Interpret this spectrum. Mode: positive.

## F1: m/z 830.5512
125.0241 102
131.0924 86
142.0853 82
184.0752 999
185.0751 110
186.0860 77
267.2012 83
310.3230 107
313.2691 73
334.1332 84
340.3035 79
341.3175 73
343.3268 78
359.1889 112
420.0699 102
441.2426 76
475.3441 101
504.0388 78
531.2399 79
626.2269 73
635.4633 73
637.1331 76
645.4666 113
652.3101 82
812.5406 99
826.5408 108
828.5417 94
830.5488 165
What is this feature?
Composition C44H81NO11P+; not identified further. Confidence 0.92. It comes off at 488 s.
Annotated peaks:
- 812.5406 C44H79NO10P+ (loss of H2O)
- 645.4666 C32H70O10P+
- 475.3441 C29H47O5+
- 142.0853 C7H12NO2+
- 125.0241 C6H5O3+

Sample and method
Organism: Mus musculus
Instrument: maXis
Study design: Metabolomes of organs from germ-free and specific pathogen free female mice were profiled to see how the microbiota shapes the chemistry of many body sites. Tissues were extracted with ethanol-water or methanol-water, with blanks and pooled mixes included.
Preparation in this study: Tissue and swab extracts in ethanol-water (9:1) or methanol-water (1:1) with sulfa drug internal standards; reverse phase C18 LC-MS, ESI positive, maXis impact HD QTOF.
This injection: health: healthy; sex: female; method: extraction methanol-water (1:1); C18 positive ESI; extract: methanol-water (1:1); genotype: specific pathogen free
Study: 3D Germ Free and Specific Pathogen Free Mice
Keywords: mouse
MassIVE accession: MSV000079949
